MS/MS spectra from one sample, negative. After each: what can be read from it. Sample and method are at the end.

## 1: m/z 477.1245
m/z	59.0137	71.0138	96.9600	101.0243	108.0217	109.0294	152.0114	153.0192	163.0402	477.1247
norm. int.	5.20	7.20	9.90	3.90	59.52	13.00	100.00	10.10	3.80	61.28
label	C2H3O2-	C3H3O2-	-	-	C6H4O2-•	C6H5O2-	C7H4O4-•	C7H5O4-	-	C19H25O14- (precursor)
What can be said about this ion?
C19H25O14-; most likely C19H26O14 as [M-H]-. No structure assigned. Class: Organooxygen compounds. Energy setting: 27.5.
Chance of each structure for C19H26O14 [M-H]-: 0.12 O=C(O)c1cc(OC2OC(CO)C(O)C(O)C2OC2OC(CO)C(O)C(O)C2O)ccc1O (in silico); 0.88 not listed

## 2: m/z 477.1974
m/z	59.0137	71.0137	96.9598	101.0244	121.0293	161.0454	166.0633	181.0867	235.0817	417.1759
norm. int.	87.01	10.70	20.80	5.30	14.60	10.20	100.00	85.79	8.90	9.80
label	C2H3O2-	C3H3O2-	-	C4H5O3-	C7H5O2-	C6H9O5-	C9H10O3-•	C10H13O3-	C9H15O7-	C19H29O10- loss of C2H4O2
What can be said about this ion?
The ion is C21H33O12-. Energy setting: 27.5.

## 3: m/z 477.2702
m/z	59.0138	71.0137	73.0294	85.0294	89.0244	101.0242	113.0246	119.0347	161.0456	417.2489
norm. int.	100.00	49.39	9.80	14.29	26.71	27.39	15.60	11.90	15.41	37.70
label	C2H3O2-	C3H3O2-	C3H5O2-	C4H5O2-	C3H5O3-	C4H5O3-	C5H5O3-	-	C6H9O5-	C21H37O8- loss of C2H4O2
Which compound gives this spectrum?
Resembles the [M+CH3COO]- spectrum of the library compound (CC(O)C=CC1C(C)C(OC2OC(CO)C(O)C(O)C2O)C(O)CC1(C)C, m/z 449.2392); the precursor differs by +C2H4. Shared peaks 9, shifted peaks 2. Ion C23H41O10-, neutral C21H38O8. Treat the relationship as a lead only. Energy setting: 27.5.

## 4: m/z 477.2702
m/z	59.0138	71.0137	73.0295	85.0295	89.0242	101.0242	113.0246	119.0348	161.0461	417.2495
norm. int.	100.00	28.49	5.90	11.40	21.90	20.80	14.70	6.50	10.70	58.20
label	C2H3O2-	C3H3O2-	C3H5O2-	C4H5O2-	C3H5O3-	C4H5O3-	C5H5O3-	-	C6H9O5-	C21H37O8- loss of C2H4O2
Best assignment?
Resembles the [M+CH3COO]- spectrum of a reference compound (CC(O)C=CC1C(C)C(OC2OC(CO)C(O)C(O)C2O)C(O)CC1(C)C, m/z 449.2392); the precursor differs by +C2H4. (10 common, 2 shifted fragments) Ion C23H41O10-, neutral C21H38O8. The scaffold is a hypothesis. Energy setting: 27.5.

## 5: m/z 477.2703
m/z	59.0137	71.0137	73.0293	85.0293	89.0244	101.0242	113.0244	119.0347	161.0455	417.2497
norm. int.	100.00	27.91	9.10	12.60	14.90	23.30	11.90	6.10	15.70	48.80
label	C2H3O2-	C3H3O2-	C3H5O2-	C4H5O2-	C3H5O3-	C4H5O3-	C5H5O3-	C4H7O4-	C6H9O5-	C21H37O8- loss of C2H4O2
Which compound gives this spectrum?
The ion is C23H41O10-. Class: Prenol lipids. Energy setting: 27.5.

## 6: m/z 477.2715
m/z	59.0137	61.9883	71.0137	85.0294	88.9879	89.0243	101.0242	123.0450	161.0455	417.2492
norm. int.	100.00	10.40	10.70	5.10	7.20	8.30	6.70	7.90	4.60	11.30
label	C2H3O2-	-	C3H3O2-	C4H5O2-	C2HO4-	C3H5O3-	C4H5O3-	C7H7O2-	C6H9O5-	C21H37O8- loss of C2H4O2
Best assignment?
The ion is C23H41O10-. Class: Prenol lipids. Energy setting: 27.5.

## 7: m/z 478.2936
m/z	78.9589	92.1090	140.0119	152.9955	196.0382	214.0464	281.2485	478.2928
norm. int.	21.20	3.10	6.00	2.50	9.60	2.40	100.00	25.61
label	O3P-	-	C2H7NO4P-	-	C5H11NO5P-	-	C18H33O2-	C23H45NO7P- (precursor)
What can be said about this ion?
[M-H]- of LPE 18:1, C23H46NO7P (rule-based lipid annotation). Double-bond position and branching are not determined. Energy setting: 27.5.

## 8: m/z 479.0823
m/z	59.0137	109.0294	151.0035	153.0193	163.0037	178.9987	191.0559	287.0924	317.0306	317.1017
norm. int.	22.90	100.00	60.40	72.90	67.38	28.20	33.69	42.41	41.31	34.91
label	C2H3O2-	C6H5O2-	-	C7H5O4-	-	-	C7H11O6-	C16H15O5-	C15H9O8-	C17H17O6-
Which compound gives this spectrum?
C21H19O13-; most likely C21H20O13 as [M-H]-. No structure assigned. Class: Flavonoids. Energy setting: 27.5.

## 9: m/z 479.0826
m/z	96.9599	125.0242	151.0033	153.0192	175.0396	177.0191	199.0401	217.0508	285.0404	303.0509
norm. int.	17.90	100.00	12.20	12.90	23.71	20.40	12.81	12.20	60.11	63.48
label	-	C6H5O3-	-	C7H5O4-	C10H7O3-	C9H5O4-	C12H7O3-	C12H9O4-	C15H9O6-	C15H11O7-
Best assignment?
C21H19O13-; most likely C21H20O13 as [M-H]-. No structure assigned. Class: Flavonoids. Energy setting: 27.5.

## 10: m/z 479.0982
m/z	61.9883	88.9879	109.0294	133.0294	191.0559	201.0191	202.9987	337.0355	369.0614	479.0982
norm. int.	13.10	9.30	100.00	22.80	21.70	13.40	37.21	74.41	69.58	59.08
label	-	C2HO4-	C6H5O2-	C8H5O2-	-	-	-	-	C19H13O8-	C25H19O10- (precursor)
What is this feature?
The ion is C25H19O10-. Energy setting: 27.5.

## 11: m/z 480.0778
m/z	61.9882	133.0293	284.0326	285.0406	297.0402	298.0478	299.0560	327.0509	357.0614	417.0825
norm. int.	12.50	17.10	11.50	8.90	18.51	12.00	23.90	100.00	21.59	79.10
label	-	C8H5O2-	C15H8O6-•	C15H9O6-	C16H9O6-	C16H10O6-•	C16H11O6-	C17H11O7-	C18H13O8-	-
What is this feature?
Formula only (level 4): ion C20H18NO13-; adduct uncertain. Energy setting: 27.5.

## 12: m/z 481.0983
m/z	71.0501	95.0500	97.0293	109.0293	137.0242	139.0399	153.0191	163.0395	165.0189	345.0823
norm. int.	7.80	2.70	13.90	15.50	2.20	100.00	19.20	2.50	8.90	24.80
label	C4H7O-	-	C5H5O2-	C6H5O2-	-	C7H7O3-	C7H5O4-	-	C8H5O4-	C14H17O10-
Annotation?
C21H21O13-; most likely C21H22O13 as [M-H]-. No structure assigned. Class: Tannins. Energy setting: 27.5.

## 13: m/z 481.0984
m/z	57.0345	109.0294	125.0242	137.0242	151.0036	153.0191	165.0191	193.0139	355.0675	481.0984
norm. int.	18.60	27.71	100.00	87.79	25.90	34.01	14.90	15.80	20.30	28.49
label	C3H5O-	C6H5O2-	C6H5O3-	C7H5O3-	-	C7H5O4-	C8H5O4-	C9H5O5-	C15H15O10-	C21H21O13- (precursor)
Which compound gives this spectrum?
C21H21O13-; most likely C21H22O13 as [M-H]-. No structure assigned. Energy setting: 27.5.

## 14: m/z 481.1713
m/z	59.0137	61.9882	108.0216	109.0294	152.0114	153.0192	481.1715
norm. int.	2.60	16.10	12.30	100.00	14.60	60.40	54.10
label	-	-	C6H4O2-•	C6H5O2-	C7H4O4-•	C7H5O4-	C23H29O11- (precursor)
Annotation?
The ion is C23H29O11-. Energy setting: 27.5.

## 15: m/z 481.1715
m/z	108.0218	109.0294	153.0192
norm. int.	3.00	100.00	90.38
label	-	C6H5O2-	C7H5O4-
What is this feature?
C23H29O11-; most likely C23H30O11 as [M-H]-. No structure assigned. Energy setting: 27.5.

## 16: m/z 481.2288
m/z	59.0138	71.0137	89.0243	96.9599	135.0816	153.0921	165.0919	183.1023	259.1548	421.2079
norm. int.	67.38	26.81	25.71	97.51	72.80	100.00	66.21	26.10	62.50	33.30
label	C2H3O2-	C3H3O2-	C3H5O3-	-	C9H11O-	C9H13O2-	C10H13O2-	C10H15O3-	C13H23O5-	C19H33O10- loss of C2H4O2
What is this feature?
C21H37O12-; most likely C19H34O10 as [M+CH3COO]-. No structure assigned. Energy setting: 27.5.

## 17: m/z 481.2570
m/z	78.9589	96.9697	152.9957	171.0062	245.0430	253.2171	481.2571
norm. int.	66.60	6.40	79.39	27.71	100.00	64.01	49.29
label	O3P-	H2O4P-	C3H6O5P-	C3H8O6P-	C6H14O8P-	C16H29O2-	C22H42O9P- (precursor)
What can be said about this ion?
Level 3: LPG 16:1 | C22H43O9P | [M-H]-. Double-bond position and branching are not determined. Energy setting: 27.5.

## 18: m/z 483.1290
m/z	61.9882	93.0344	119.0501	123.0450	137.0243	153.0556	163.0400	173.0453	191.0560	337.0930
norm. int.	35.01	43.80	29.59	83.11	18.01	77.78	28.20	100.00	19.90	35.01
label	-	C6H5O-	C8H7O-	C7H7O2-	C7H5O3-	C8H9O3-	C9H7O3-	C7H9O5-	C7H11O6-	C16H17O8-
Identity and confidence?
The ion is C25H23O10-. Class: Organooxygen compounds. Energy setting: 27.5.

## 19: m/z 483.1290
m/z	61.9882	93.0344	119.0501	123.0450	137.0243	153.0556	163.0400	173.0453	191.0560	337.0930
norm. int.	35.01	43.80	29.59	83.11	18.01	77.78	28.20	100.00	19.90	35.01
label	-	C6H5O-	C8H7O-	C7H7O2-	C7H5O3-	C8H9O3-	C9H7O3-	C7H9O5-	C7H11O6-	C16H17O8-
Best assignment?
The ion is C25H23O10-. Class: Organooxygen compounds. Energy setting: 27.5.

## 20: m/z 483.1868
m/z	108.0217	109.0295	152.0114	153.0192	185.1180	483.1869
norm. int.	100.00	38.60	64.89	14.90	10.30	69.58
label	C6H4O2-•	C6H5O2-	C7H4O4-•	C7H5O4-	C10H17O3-	C23H31O11- (precursor)
Best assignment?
C23H31O11-; most likely C23H32O11 as [M-H]-. No structure assigned. Energy setting: 27.5.

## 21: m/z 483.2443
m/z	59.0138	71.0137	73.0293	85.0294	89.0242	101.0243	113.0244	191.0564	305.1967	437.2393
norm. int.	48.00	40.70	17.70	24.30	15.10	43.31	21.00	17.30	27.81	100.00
label	C2H3O2-	C3H3O2-	C3H5O2-	C4H5O2-	C3H5O3-	C4H5O3-	C5H5O3-	-	C15H29O6-	C20H37O10- loss of CH2O2
Identity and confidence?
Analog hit: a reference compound | CCCOC1OC(CO)C(O)C(O)C1OC1OCC(O)C(O)C1O | [M+HCOO]- | delta +84.0939 | +C6H12. (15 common, 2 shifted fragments) Formula C20H38O10, [M+HCOO]-. The scaffold is a hypothesis. Energy setting: 27.5.

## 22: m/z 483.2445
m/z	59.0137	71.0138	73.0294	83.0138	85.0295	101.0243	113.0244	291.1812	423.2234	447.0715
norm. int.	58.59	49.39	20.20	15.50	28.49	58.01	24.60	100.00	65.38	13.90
label	C2H3O2-	C3H3O2-	C3H5O2-	C4H3O2-	C4H5O2-	C4H5O3-	C5H5O3-	C14H27O6-	C19H35O10- loss of C2H4O2	-
Identity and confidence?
Level 3: related to the [M+HCOO]- ion of 2-octoxy-6-[[(2S,3R,4S,5R)-3,4,5-trihydroxyoxan-2-yl]oxymethyl]oxane-3,4,5-triol, CCCCCCCCOC1OC(COC2OCC(O)C(O)C2O)C(O)C(O)C1O, with +CH2 (+14.0157 Da). (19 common, 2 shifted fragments) That gives C20H38O10 ([M+HCOO]-). Reads as one more CH2 (methylated form or homolog). The link is tentative. Energy setting: 27.5.

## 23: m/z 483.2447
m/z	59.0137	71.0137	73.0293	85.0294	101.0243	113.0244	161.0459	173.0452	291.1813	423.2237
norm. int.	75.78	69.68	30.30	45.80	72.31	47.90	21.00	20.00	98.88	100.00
label	C2H3O2-	C3H3O2-	C3H5O2-	C4H5O2-	C4H5O3-	C5H5O3-	C6H9O5-	C7H9O5-	C14H27O6-	C19H35O10- loss of C2H4O2
Annotation?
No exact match. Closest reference: 2-octoxy-6-[[(2S,3R,4S,5R)-3,4,5-trihydroxyoxan-2-yl]oxymethyl]oxane-3,4,5-triol, CCCCCCCCOC1OC(COC2OCC(O)C(O)C2O)C(O)C(O)C1O ([M+HCOO]- 469.2291), shifted by +14.0157 (+CH2). (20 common, 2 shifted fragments) Ion C21H39O12-, neutral C20H38O10. Reads as one more CH2 (methylated form or homolog). The formula is firmer than the structure. Energy setting: 27.5.

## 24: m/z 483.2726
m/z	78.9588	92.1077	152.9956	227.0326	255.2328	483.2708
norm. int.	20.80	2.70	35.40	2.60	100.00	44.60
label	O3P-	-	C3H6O5P-	-	C16H31O2-	C22H44O9P- (precursor)
Annotation?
lysophosphatidylglycerol; LPG 16:0; C22H45O9P; [M-H]-. Energy setting: 27.5.

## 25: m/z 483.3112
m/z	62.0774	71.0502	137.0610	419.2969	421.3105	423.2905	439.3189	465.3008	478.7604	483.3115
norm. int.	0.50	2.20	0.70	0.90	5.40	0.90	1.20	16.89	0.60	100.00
label	-	C4H7O-	C8H9O2-	-	C29H41O2- loss of CH2O3	C28H39O3- loss of C2H4O2	-	C30H41O4- loss of H2O	-	C30H43O5- (precursor)
Identity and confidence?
The ion is C30H43O5-. Class: Prenol lipids. Energy setting: 27.5.

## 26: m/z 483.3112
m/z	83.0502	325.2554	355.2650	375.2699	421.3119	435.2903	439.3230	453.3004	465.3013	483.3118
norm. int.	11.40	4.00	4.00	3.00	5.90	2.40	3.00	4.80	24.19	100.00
label	C5H7O-	-	C24H35O2-	C27H35O-	C29H41O2- loss of CH2O3	C29H39O3- loss of CH4O2	-	C29H41O4- loss of CH2O	C30H41O4- loss of H2O	C30H43O5- (precursor)
Best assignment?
The ion is C30H43O5-. Energy setting: 27.5.

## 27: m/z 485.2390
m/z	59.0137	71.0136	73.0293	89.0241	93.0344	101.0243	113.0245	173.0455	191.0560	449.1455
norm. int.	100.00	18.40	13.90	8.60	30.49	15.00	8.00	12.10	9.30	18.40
label	C2H3O2-	C3H3O2-	C3H5O2-	C3H5O3-	C6H5O-	C4H5O3-	C5H5O3-	C7H9O5-	C7H11O6-	-
Which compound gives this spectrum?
The ion is C24H37O10-. Energy setting: 27.5.

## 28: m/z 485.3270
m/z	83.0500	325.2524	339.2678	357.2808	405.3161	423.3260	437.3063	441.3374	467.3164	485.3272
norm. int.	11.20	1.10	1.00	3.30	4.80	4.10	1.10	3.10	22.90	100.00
label	C5H7O-	C23H33O-	C24H35O-	C24H37O2-	C29H41O- loss of CH4O4	C29H43O2- loss of CH2O3	C29H41O3- loss of CH4O2	C29H45O3- loss of CO2	C30H43O4- loss of H2O	C30H45O5- (precursor)
Best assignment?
The ion is C30H45O5-. Class: Prenol lipids. Energy setting: 27.5.

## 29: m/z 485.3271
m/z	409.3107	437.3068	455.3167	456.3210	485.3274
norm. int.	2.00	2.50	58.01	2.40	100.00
label	-	C29H41O3- loss of CH4O2	C29H43O4- loss of CH2O	-	C30H45O5- (precursor)
Annotation?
The ion is C30H45O5-. Energy setting: 27.5.

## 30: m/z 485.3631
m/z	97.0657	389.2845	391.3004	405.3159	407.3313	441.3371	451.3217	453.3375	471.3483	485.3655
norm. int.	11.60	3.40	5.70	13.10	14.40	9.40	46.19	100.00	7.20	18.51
label	C6H9O-	-	C28H39O- loss of C3H10O3	C29H41O- loss of C2H8O3	C29H43O- loss of C2H6O3	C29H45O3- loss of C2H4O	C30H43O3- loss of CH6O	C30H45O3- loss of CH4O	C30H47O4- loss of CH2	C31H49O4- (precursor)
Which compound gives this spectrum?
C31H49O4-; most likely C31H50O4 as [M-H]-. No structure assigned. Class: Prenol lipids. Energy setting: 27.5.

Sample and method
Species named by the depositors: Nerium oleander
MS platform: Q Exactive
Study: Reference metabolome of Nerium oleander, several tissues, redundant spectra removed
